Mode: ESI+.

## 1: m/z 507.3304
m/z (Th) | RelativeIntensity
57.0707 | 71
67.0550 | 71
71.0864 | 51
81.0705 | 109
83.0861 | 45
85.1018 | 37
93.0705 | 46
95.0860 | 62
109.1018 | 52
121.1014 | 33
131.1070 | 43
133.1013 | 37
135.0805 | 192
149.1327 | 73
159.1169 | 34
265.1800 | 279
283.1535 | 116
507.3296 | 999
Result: C27H48NaO7+; most likely C27H48O7 as [M+Na]+. No structure assigned. This ion alone may not settle the call. Elutes at 7.4 min.
Peaks:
- 57.0707 = C4H9+
- 67.0550 = C5H7+
- 71.0864 = C5H11+
- 81.0705 = C6H9+
- 83.0861 = C6H11+
- 85.1018 = C6H13+
- 93.0705 = C7H9+
- 95.0860 = C7H11+
- 109.1018 = C8H13+
- 121.1014 = C9H13+
- 131.1070 = C7H15O2+
- 133.1013 = C10H13+
- 135.0805 = C9H11O+
- 149.1327 = C11H17+
- 159.1169 = C12H15+
- 265.1800 = C16H25O3+
- 283.1535 = C15H23O5+
- 507.3296 = C27H48NaO7+ (precursor)

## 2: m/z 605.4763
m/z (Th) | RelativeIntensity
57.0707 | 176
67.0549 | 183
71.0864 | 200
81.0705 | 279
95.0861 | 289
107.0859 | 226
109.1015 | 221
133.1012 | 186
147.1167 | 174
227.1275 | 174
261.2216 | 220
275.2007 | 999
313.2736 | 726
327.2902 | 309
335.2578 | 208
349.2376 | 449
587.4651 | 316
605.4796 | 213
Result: Composition C37H65O6+; not identified further. Elutes at 7.5 min.
Peaks:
- 57.0707 = C4H9+
- 67.0549 = C5H7+
- 71.0864 = C5H11+
- 81.0705 = C6H9+
- 95.0861 = C7H11+
- 107.0859 = C8H11+
- 109.1015 = C8H13+
- 133.1012 = C10H13+
- 147.1167 = C11H15+
- 227.1275 = C12H19O4+
- 261.2216 = C18H29O+
- 275.2007 = C18H27O2+
- 313.2736 = C19H37O3+
- 327.2902 = C20H39O3+
- 335.2578 = C21H35O3+
- 349.2376 = C21H33O4+
- 587.4651 = C37H63O5+
- 605.4796 = C37H65O6+ (precursor)

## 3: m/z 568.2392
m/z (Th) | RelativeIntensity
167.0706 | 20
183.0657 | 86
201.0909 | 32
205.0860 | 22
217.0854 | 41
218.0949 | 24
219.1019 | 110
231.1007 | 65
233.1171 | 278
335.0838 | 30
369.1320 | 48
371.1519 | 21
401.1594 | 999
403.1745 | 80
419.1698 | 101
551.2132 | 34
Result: C27H38NO12+; most likely C27H34O12 as [M+NH4]+. No structure assigned. Elutes at 5.0 min.
Peaks:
- 183.0657 = C9H11O4+
- 217.0854 = C13H13O3+
- 219.1019 = C13H15O3+
- 231.1007 = C14H15O3+
- 233.1171 = C14H17O3+
- 401.1594 = C22H25O7+
- 403.1745 = C22H27O7+
- 419.1698 = C22H27O8+

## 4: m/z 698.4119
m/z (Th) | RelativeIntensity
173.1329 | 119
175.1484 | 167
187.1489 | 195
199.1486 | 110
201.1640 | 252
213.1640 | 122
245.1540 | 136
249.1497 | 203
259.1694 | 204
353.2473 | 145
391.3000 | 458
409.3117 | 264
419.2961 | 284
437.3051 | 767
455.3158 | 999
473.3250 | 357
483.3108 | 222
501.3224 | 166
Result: C36H60NO12+; most likely C36H56O12 as [M+NH4]+. No structure assigned. Likely class: Prenol lipids. Elutes at 5.5 min.
Peaks:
- 173.1329 = C13H17+
- 175.1484 = C13H19+
- 187.1489 = C14H19+
- 199.1486 = C15H19+
- 201.1640 = C15H21+
- 213.1640 = C16H21+
- 245.1540 = C16H21O2+
- 249.1497 = C15H21O3+
- 259.1694 = C17H23O2+
- 353.2473 = C24H33O2+
- 409.3117 = C28H41O2+
- 455.3158 = C29H43O4+
- 473.3250 = C29H45O5+
- 501.3224 = C30H45O6+
Candidates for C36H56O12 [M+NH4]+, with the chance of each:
- 0.09 Suavissimoside R1, CC1CCC2(C(=O)OC3OC(CO)C(O)C(O)C3O)CCC3(C)C(=CCC4C5(C)CC(O)C(O)C(C)(C(=O)O)C5CCC43C)C2C1(C)O
- 0.04 CC1(C)CCC2(C(=O)OC3OC(CO)C(O)C(O)C3O)CCC3(C)C(=CCC4C5(C)CC(O)C(O)C(C)(OC=O)C5CCC43C)C2C1O
- 0.87 something else

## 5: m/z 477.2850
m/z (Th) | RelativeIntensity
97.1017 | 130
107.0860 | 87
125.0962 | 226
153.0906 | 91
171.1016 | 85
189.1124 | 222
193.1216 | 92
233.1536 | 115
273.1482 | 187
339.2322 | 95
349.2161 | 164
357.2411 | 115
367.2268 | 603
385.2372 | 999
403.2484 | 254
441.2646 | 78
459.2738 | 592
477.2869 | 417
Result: Composition C27H41O7+; not identified further. Elutes at 7.6 min.
Peaks:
- 97.1017 = C7H13+
- 107.0860 = C8H11+
- 125.0962 = C8H13O+
- 153.0906 = C9H13O2+
- 171.1016 = C9H15O3+
- 189.1124 = C9H17O4+
- 193.1216 = C12H17O2+
- 233.1536 = C15H21O2+
- 273.1482 = C17H21O3+
- 339.2322 = C23H31O2+
- 349.2161 = C24H29O2+
- 357.2411 = C23H33O3+
- 367.2268 = C24H31O3+
- 385.2372 = C24H33O4+
- 403.2484 = C24H35O5+
- 441.2646 = C27H37O5+
- 459.2738 = C27H39O6+
- 477.2869 = C27H41O7+ (precursor)

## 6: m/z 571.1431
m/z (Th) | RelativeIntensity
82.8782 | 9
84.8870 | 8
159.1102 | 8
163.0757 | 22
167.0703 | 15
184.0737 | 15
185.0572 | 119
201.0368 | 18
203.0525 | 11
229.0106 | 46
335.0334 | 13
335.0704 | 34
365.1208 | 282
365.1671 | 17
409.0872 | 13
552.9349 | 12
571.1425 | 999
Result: C26H28NaO13+; most likely C26H28O13 as [M+Na]+. No structure assigned. Likely class: Coumarinolignans. Elutes at 5.1 min.
Peaks:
- 163.0757 = C10H11O2+
- 167.0703 = C9H11O3+
- 185.0572 = C10H10NaO2+
- 201.0368 = C6H10NaO6+
- 229.0106 = C10H6NaO5+
- 365.1208 = C16H22NaO8+
- 571.1425 = C26H28NaO13+ (precursor)

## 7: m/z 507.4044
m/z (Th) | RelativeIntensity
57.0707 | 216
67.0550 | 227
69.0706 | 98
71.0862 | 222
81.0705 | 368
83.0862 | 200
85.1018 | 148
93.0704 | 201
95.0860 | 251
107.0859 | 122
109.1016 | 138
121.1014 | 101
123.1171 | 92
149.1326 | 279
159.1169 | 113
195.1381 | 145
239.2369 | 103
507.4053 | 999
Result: Composition C31H55O5+; not identified further. Elutes at 8.2 min.
Peaks:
- 57.0707 = C4H9+
- 67.0550 = C5H7+
- 69.0706 = C5H9+
- 71.0862 = C5H11+
- 81.0705 = C6H9+
- 83.0862 = C6H11+
- 85.1018 = C6H13+
- 93.0704 = C7H9+
- 95.0860 = C7H11+
- 107.0859 = C8H11+
- 109.1016 = C8H13+
- 121.1014 = C9H13+
- 123.1171 = C9H15+
- 149.1326 = C11H17+
- 159.1169 = C12H15+
- 195.1381 = C12H19O2+
- 239.2369 = C16H31O+
- 507.4053 = C31H55O5+ (precursor)

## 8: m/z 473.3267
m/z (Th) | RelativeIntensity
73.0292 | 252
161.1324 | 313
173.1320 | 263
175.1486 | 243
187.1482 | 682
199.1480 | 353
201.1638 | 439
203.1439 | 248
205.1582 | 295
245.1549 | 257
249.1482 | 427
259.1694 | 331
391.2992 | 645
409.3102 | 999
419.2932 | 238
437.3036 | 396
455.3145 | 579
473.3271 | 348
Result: Composition C29H45O5+; not identified further. Likely class: Prenol lipids. May be an in-source fragment of scan 4. Elutes at 5.5 min.
Peaks:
- 73.0292 = C3H5O2+
- 161.1324 = C12H17+
- 173.1320 = C13H17+
- 175.1486 = C13H19+
- 187.1482 = C14H19+
- 199.1480 = C15H19+
- 201.1638 = C15H21+
- 203.1439 = C14H19O+
- 205.1582 = C14H21O+
- 245.1549 = C16H21O2+
- 249.1482 = C15H21O3+
- 259.1694 = C17H23O2+
- 391.2992 = C28H39O+
- 409.3102 = C28H41O2+
- 419.2932 = C29H39O2+
- 437.3036 = C29H41O3+
- 455.3145 = C29H43O4+
- 473.3271 = C29H45O5+ (precursor)

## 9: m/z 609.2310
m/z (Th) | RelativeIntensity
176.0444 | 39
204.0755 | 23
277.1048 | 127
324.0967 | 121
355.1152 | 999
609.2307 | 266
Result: C31H38NaO11+; most likely C31H38O11 as [M+Na]+. No structure assigned. Elutes at 4.8 min.
Peaks:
- 277.1048 = C13H18NaO5+
- 324.0967 = C17H17NaO5+•
- 355.1152 = C18H20NaO6+
- 609.2307 = C31H38NaO11+ (precursor)

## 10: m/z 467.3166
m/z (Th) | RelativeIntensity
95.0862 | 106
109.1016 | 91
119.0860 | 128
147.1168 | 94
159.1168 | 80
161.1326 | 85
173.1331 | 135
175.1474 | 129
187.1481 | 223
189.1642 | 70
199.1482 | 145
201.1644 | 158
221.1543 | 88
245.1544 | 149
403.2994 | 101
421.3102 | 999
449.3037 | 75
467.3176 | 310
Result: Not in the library, but it fragments like Dysolenticin B (CC(C)=CC1C=C(C2CCC3(C)C4=CCC5C(C)(C)C(=O)CCC5(C)C4CCC23C)C(=O)O1) offset by +15.9949 = +O. (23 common, 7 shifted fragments) That gives C30H42O4 ([M+H]+). The scaffold is a hypothesis. Elutes at 5.8 min.
Peaks:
- 119.0860 = C9H11+
- 147.1168 = C11H15+
- 159.1168 = C12H15+
- 161.1326 = C12H17+
- 173.1331 = C13H17+
- 175.1474 = C13H19+
- 187.1481 = C14H19+
- 189.1642 = C14H21+
- 199.1482 = C15H19+
- 201.1644 = C15H21+
- 245.1544 = C16H21O2+
- 403.2994 = C29H39O+
- 421.3102 = C29H41O2+
- 449.3037 = C30H41O3+
- 467.3176 = C30H43O4+ (precursor)

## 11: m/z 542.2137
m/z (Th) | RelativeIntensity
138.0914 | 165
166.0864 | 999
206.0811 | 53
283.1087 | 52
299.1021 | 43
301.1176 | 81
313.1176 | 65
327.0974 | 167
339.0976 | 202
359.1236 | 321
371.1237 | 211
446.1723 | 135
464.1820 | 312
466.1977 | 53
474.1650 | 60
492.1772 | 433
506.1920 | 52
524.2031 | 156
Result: C27H32N3O9+; most likely C27H31N3O9 as [M+H]+. No structure assigned. Elutes at 4.8 min.
Peaks:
- 138.0914 = C8H12NO+
- 166.0864 = C9H12NO2+
- 206.0811 = C11H12NO3+
- 283.1087 = C16H15N2O3+
- 299.1021 = C16H15N2O4+
- 301.1176 = C16H17N2O4+
- 313.1176 = C17H17N2O4+
- 327.0974 = C17H15N2O5+
- 339.0976 = C18H15N2O5+
- 359.1236 = C18H19N2O6+
- 371.1237 = C19H19N2O6+
- 446.1723 = C25H24N3O5+
- 464.1820 = C25H26N3O6+
- 466.1977 = C25H28N3O6+
- 474.1650 = C26H24N3O6+
- 492.1772 = C26H26N3O7+
- 506.1920 = C27H28N3O7+
- 524.2031 = C27H30N3O8+

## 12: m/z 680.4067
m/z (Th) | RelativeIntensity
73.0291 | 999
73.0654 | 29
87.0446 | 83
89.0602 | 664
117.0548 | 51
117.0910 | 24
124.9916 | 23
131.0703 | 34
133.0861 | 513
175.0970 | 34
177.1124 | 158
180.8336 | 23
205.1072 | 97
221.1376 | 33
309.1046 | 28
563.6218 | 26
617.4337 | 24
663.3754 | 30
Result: C29H62NO16+; most likely C29H58O16 as [M+NH4]+. No structure assigned. Elutes at 4.8 min.
Peaks:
- 73.0291 = C3H5O2+
- 87.0446 = C4H7O2+
- 89.0602 = C4H9O2+
- 117.0548 = C5H9O3+
- 133.0861 = C6H13O3+
- 177.1124 = C8H17O4+
- 205.1072 = C9H17O5+
Candidates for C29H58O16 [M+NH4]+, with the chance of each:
- 0.18 O=COCCOCCOCCOCCOCCOCCOCCOCCOCCOCCOCCOCCOCCOCCO (in silico)
- 0.07 O=C(O)CCOCCOCCOCCOCCOCCOCCOCCOCCOCCOCCOCCOCCOCCO
- 0.04 COC(=O)COCCOCCOCCOCCOCCOCCOCCOCCOCCOCCOCCOCCOCCO
- 0.71 something else

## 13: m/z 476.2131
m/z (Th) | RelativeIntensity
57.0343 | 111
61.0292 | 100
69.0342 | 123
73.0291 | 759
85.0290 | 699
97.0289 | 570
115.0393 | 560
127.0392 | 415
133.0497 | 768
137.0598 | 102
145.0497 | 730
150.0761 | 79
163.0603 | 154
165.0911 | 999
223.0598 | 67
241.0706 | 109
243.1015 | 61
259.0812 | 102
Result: Level 3: related to the [M+NH4]+ ion of Phenylethyl primeveroside, OC1COC(OCC2OC(OCCc3ccccc3)C(O)C(O)C2O)C(O)C1O, with +C2H2O (+42.0106 Da). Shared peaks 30, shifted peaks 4. That gives C21H30O11 ([M+NH4]+). Treat the relationship as a lead only. Elutes at 4.8 min.
Peaks:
- 57.0343 = C3H5O+
- 61.0292 = C2H5O2+
- 69.0342 = C4H5O+
- 73.0291 = C3H5O2+
- 85.0290 = C4H5O2+
- 97.0289 = C5H5O2+
- 115.0393 = C5H7O3+
- 127.0392 = C6H7O3+
- 133.0497 = C5H9O4+
- 145.0497 = C6H9O4+
- 150.0761 = C5H12NO4+
- 163.0603 = C6H11O5+
- 165.0911 = C10H13O2+
- 223.0598 = C11H11O5+
- 241.0706 = C11H13O6+
- 243.1015 = C15H15O3+
- 259.0812 = C11H15O7+

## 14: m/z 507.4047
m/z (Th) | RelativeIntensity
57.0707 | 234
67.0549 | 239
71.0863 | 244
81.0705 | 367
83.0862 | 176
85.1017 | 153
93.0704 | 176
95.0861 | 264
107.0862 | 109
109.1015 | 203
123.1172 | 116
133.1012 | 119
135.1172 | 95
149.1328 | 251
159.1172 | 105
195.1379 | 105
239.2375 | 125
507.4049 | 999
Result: Ion formula probably C31H55O5+. Elutes at 7.4 min.
Peaks:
- 57.0707 = C4H9+
- 67.0549 = C5H7+
- 71.0863 = C5H11+
- 81.0705 = C6H9+
- 83.0862 = C6H11+
- 85.1017 = C6H13+
- 93.0704 = C7H9+
- 95.0861 = C7H11+
- 107.0862 = C8H11+
- 109.1015 = C8H13+
- 123.1172 = C9H15+
- 133.1012 = C10H13+
- 135.1172 = C10H15+
- 149.1328 = C11H17+
- 159.1172 = C12H15+
- 195.1379 = C12H19O2+
- 239.2375 = C16H31O+
- 507.4049 = C31H55O5+ (precursor)

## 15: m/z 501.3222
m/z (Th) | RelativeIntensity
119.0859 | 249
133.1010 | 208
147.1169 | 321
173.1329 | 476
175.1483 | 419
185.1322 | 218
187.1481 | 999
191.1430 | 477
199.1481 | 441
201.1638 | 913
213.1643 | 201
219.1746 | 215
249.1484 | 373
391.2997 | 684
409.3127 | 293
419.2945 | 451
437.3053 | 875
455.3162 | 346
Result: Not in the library, but it fragments like ilexgeninA (CC1CCC2(C(=O)O)CCC3(C)C(=CCC4C5(C)CCC(O)C(C)(C(=O)O)C5CCC43C)C2C1(C)O) offset by -2.0157 = -H2. (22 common, 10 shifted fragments) So [M+H]+ of C30H44O6. Treat the relationship as a lead only. Elutes at 5.5 min.
Peaks:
- 119.0859 = C9H11+
- 133.1010 = C10H13+
- 147.1169 = C11H15+
- 173.1329 = C13H17+
- 175.1483 = C13H19+
- 185.1322 = C14H17+
- 187.1481 = C14H19+
- 191.1430 = C13H19O+
- 199.1481 = C15H19+
- 201.1638 = C15H21+
- 213.1643 = C16H21+
- 219.1746 = C15H23O+
- 391.2997 = C28H39O+
- 419.2945 = C29H39O2+
- 437.3053 = C29H41O3+

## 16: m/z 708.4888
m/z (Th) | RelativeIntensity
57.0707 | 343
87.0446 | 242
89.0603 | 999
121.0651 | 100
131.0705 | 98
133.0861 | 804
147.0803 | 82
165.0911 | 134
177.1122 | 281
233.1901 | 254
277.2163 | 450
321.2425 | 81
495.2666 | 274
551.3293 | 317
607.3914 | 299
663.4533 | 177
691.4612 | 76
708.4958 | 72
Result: Composition C36H70NO12+; not identified further. Elutes at 8.1 min.
Peaks:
- 57.0707 = C4H9+
- 87.0446 = C4H7O2+
- 89.0603 = C4H9O2+
- 121.0651 = C8H9O+
- 131.0705 = C6H11O3+
- 133.0861 = C6H13O3+
- 147.0803 = C10H11O+
- 165.0911 = C10H13O2+
- 177.1122 = C8H17O4+
- 233.1901 = C16H25O+
- 277.2163 = C18H29O2+
- 321.2425 = C20H33O3+
- 691.4612 = C36H67O12+
- 708.4958 = C36H70NO12+ (precursor)

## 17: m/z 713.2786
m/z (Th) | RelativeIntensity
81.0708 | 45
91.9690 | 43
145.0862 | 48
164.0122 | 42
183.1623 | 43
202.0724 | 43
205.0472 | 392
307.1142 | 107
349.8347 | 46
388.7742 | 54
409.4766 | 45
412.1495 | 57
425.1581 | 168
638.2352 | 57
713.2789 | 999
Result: C35H46NaO14+; most likely C35H46O14 as [M+Na]+. No structure assigned. Elutes at 5.1 min.
Peaks:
- 81.0708 = C6H9+
- 145.0862 = C7H13O3+
- 205.0472 = C9H10NaO4+
- 307.1142 = C14H20NaO6+
- 412.1495 = C21H25NaO7+•
- 713.2789 = C35H46NaO14+ (precursor)

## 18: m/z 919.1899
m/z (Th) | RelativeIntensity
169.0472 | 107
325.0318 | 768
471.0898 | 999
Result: Composition C42H40NaO22+; not identified further. Likely class: Flavonoids. Elutes at 4.9 min.
Peaks:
- 169.0472 = C6H10NaO4+
- 325.0318 = C15H10NaO7+
- 471.0898 = C21H20NaO11+

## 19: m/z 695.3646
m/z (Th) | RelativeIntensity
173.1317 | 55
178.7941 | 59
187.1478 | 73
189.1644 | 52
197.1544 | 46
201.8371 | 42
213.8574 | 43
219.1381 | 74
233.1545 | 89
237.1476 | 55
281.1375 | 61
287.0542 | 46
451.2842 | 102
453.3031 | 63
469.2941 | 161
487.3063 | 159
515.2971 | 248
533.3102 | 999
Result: C36H55O13+; most likely C36H54O13 as [M+H]+. No structure assigned. Elutes at 4.9 min.
Peaks:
- 173.1317 = C13H17+
- 187.1478 = C14H19+
- 189.1644 = C14H21+
- 197.1544 = C12H21O2+
- 219.1381 = C14H19O2+
- 233.1545 = C15H21O2+
- 237.1476 = C14H21O3+
- 281.1375 = C15H21O5+
- 287.0542 = C15H11O6+
- 451.2842 = C29H39O4+
- 469.2941 = C29H41O5+
- 487.3063 = C29H43O6+
- 533.3102 = C30H45O8+

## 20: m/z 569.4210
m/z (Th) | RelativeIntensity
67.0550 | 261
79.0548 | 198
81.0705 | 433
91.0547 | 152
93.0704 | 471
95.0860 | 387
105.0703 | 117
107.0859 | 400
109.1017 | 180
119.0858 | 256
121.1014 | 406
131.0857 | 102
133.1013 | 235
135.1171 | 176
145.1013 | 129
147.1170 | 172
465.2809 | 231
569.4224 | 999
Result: Composition C36H57O5+; not identified further. Elutes at 7.9 min.
Peaks:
- 67.0550 = C5H7+
- 79.0548 = C6H7+
- 81.0705 = C6H9+
- 91.0547 = C7H7+
- 93.0704 = C7H9+
- 95.0860 = C7H11+
- 105.0703 = C8H9+
- 107.0859 = C8H11+
- 109.1017 = C8H13+
- 119.0858 = C9H11+
- 121.1014 = C9H13+
- 131.0857 = C10H11+
- 133.1013 = C10H13+
- 135.1171 = C10H15+
- 145.1013 = C11H13+
- 147.1170 = C11H15+
- 569.4224 = C36H57O5+ (precursor)

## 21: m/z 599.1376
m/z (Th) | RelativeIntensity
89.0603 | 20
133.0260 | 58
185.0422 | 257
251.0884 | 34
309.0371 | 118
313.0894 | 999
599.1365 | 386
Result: C27H28NaO14+; most likely C27H28O14 as [M+Na]+. No structure assigned. Elutes at 5.6 min.
Peaks:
- 133.0260 = C6H6NaO2+
- 185.0422 = C6H10NaO5+
- 309.0371 = C15H10NaO6+
- 313.0894 = C12H18NaO8+
- 599.1365 = C27H28NaO14+ (precursor)

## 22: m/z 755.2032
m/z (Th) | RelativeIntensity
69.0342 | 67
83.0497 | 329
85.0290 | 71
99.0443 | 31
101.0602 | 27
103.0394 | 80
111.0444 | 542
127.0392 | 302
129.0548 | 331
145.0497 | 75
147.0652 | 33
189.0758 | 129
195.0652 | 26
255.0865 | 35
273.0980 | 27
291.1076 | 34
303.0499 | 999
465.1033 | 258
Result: Composition C33H39O20+; not identified further. Elutes at 4.7 min.
Peaks:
- 69.0342 = C4H5O+
- 83.0497 = C5H7O+
- 85.0290 = C4H5O2+
- 103.0394 = C4H7O3+
- 111.0444 = C6H7O2+
- 127.0392 = C6H7O3+
- 129.0548 = C6H9O3+
- 145.0497 = C6H9O4+
- 189.0758 = C8H13O5+
- 303.0499 = C15H11O7+
- 465.1033 = C21H21O12+

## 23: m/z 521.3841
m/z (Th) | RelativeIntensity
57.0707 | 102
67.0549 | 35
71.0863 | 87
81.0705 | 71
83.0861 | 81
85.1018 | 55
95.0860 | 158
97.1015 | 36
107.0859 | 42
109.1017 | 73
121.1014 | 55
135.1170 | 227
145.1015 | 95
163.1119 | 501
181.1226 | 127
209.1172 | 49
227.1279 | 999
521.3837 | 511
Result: Ion formula probably C31H53O6+. Elutes at 7.4 min.
Peaks:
- 57.0707 = C4H9+
- 71.0863 = C5H11+
- 81.0705 = C6H9+
- 83.0861 = C6H11+
- 85.1018 = C6H13+
- 95.0860 = C7H11+
- 107.0859 = C8H11+
- 109.1017 = C8H13+
- 121.1014 = C9H13+
- 135.1170 = C10H15+
- 145.1015 = C11H13+
- 163.1119 = C11H15O+
- 181.1226 = C11H17O2+
- 209.1172 = C12H17O3+
- 227.1279 = C12H19O4+
- 521.3837 = C31H53O6+ (precursor)

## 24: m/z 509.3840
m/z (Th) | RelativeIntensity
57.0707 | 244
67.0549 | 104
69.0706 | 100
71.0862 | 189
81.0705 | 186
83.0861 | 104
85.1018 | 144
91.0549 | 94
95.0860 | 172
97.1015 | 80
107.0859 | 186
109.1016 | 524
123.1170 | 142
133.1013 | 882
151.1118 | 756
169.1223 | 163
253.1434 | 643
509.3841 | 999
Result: Composition C30H53O6+; not identified further. Elutes at 7.6 min.
Peaks:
- 57.0707 = C4H9+
- 67.0549 = C5H7+
- 69.0706 = C5H9+
- 71.0862 = C5H11+
- 81.0705 = C6H9+
- 83.0861 = C6H11+
- 85.1018 = C6H13+
- 91.0549 = C7H7+
- 95.0860 = C7H11+
- 97.1015 = C7H13+
- 107.0859 = C8H11+
- 109.1016 = C8H13+
- 123.1170 = C9H15+
- 133.1013 = C10H13+
- 151.1118 = C10H15O+
- 169.1223 = C10H17O2+
- 253.1434 = C14H21O4+
- 509.3841 = C30H53O6+ (precursor)

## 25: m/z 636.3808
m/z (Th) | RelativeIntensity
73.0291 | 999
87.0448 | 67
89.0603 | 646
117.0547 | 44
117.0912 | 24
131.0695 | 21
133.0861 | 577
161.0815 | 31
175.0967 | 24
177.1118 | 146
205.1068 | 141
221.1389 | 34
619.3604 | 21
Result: C27H58NO15+; most likely C27H54O15 as [M+NH4]+. No structure assigned. Elutes at 4.7 min.
Peaks:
- 73.0291 = C3H5O2+
- 87.0448 = C4H7O2+
- 89.0603 = C4H9O2+
- 117.0547 = C5H9O3+
- 133.0861 = C6H13O3+
- 177.1118 = C8H17O4+
- 205.1068 = C9H17O5+
Candidates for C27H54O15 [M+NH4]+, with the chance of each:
- 0.16 O=C(O)CCOCCOCCOCCOCCOCCOCCOCCOCCOCCOCCOCCOCCO
- 0.11 O=COCCOCCOCCOCCOCCOCCOCCOCCOCCOCCOCCOCCOCCO (in silico)
- 0.07 COC(=O)COCCOCCOCCOCCOCCOCCOCCOCCOCCOCCOCCOCCO
- 0.66 something else

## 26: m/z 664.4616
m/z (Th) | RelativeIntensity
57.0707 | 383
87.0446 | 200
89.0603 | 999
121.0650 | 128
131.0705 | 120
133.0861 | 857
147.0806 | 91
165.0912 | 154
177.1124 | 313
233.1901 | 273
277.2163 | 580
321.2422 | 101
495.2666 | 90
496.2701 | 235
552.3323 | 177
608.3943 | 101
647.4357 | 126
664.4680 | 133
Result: C34H66NO11+; most likely C34H62O11 as [M+NH4]+. No structure assigned. Elutes at 8.2 min.
Peaks:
- 57.0707 = C4H9+
- 87.0446 = C4H7O2+
- 89.0603 = C4H9O2+
- 121.0650 = C8H9O+
- 131.0705 = C6H11O3+
- 133.0861 = C6H13O3+
- 147.0806 = C10H11O+
- 165.0912 = C10H13O2+
- 177.1124 = C8H17O4+
- 233.1901 = C16H25O+
- 277.2163 = C18H29O2+
- 321.2422 = C20H33O3+
- 647.4357 = C34H63O11+
- 664.4680 = C34H66NO11+ (precursor)
Candidates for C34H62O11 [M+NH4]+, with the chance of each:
- 0.48 Oxtoxynol-10, CC(C)(C)CC(C)(C)c1ccc(OCCOCCOCCOCCOCCOCCOCCOCCOCCOCCO)cc1
- 0.10 CCCCCCCCc1ccc(OCCOCCOCCOCCOCCOCCOCCOCCOCCOCCO)cc1
- 0.42 something else

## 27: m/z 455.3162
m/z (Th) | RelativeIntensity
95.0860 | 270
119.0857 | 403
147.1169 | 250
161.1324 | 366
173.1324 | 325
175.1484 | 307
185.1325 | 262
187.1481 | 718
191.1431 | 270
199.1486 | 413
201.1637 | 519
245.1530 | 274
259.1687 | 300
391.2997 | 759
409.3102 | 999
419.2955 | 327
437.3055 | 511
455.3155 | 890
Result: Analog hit: Platanic acid | CC(=O)C1CCC2(C(=O)O)CCC3(C)C(CCC4C5(C)CCC(O)C(C)(C)C5CCC43C)C12 | [M+H]+ | delta -4.0313 | -H4. 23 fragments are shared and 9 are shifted. Formula C29H42O4, [M+H]+. Treat the relationship as a lead only. Elutes at 5.5 min.
Peaks:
- 95.0860 = C7H11+
- 119.0857 = C9H11+
- 147.1169 = C11H15+
- 161.1324 = C12H17+
- 173.1324 = C13H17+
- 175.1484 = C13H19+
- 185.1325 = C14H17+
- 187.1481 = C14H19+
- 191.1431 = C13H19O+
- 199.1486 = C15H19+
- 201.1637 = C15H21+
- 391.2997 = C28H39O+
- 409.3102 = C28H41O2+
- 419.2955 = C29H39O2+
- 437.3055 = C29H41O3+
- 455.3155 = C29H43O4+ (precursor)

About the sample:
Organism: Quercus velutina
MS platform: Orbitrap Fusion
Study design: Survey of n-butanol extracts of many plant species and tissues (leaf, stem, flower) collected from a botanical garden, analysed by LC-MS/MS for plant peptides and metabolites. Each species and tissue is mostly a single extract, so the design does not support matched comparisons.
Setting: botanical garden, adult live plants
Material: stem
Data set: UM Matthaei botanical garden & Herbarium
